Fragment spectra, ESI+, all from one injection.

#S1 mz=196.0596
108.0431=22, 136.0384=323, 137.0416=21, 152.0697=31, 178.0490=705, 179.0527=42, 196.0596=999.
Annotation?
The ion is C9H10NO4+. Confidence 1.00. Retention 2.0 min.

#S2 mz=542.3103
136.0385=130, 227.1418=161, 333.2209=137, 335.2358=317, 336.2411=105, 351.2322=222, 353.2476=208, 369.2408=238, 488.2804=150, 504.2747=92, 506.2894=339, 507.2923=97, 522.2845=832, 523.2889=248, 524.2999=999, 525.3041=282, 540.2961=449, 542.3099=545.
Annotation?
Best ion formula, uncertain: C31H44NO7+. Class: Steroids and steroid derivatives. Confidence 0.81. Retention 4.6 min.

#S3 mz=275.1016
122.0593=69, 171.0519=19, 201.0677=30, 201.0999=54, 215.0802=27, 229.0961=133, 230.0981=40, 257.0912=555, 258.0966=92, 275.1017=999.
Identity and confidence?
Ion C14H15N2O4+, likely [M+H]+ of C14H14N2O4; structure open. Class: Pyridines and derivatives. Confidence 0.94. Retention 3.7 min.

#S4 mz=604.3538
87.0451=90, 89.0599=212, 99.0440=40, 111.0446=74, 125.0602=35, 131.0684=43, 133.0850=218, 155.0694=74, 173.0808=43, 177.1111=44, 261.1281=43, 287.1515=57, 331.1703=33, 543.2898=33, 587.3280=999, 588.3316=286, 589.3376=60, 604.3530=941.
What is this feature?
Ion C26H54NO14+, likely [M+NH4]+ of C26H50O14; structure open. Confidence 0.93. Retention 2.9 min.

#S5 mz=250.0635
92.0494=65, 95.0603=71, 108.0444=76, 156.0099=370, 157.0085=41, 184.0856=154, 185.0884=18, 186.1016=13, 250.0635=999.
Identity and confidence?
[M+H]+ of Sulfapyridine (C11H11N3O2S); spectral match. Nc1ccc(S(=O)(=O)Nc2ccccn2)cc1. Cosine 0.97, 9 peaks. Retention 1.9 min.

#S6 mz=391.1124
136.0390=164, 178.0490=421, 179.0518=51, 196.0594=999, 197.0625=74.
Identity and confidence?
The ion is C18H19N2O8+. Class: Benzene and substituted derivatives. Confidence 1.00. Retention 2.1 min.

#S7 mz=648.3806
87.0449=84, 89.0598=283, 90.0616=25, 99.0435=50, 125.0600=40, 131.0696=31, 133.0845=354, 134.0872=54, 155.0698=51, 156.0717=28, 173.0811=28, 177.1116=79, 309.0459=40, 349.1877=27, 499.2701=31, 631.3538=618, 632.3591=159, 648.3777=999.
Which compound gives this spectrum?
Ion C28H58NO15+, likely [M+NH4]+ of C28H54O15; structure open. Confidence 0.91. Retention 2.9 min.
Chance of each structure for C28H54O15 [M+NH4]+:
- OCCOCCOCCOCCOCCOCCOC1COC2C(OCCOCCOCCOCCOCCO)COC12 (in silico): 8%
- O=C(O)CCCCC(=O)OCCOCCOCCOCCOCCOCCOCCOCCOCCOCCOCCO: 5%
- not listed: 87%

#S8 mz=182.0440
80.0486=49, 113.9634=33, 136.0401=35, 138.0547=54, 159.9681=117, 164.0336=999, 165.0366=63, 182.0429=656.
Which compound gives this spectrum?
Ion C8H8NO4+, likely [M+H]+ of C8H7NO4; structure open. Confidence 0.96. Retention 1.7 min.

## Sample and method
Sample origin: Homo sapiens
Acquired on: maXis
Study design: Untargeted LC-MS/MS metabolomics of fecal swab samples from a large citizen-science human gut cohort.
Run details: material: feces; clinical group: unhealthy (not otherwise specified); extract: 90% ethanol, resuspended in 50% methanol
Study: AmericanGut3K dataset
Keywords: Fecal
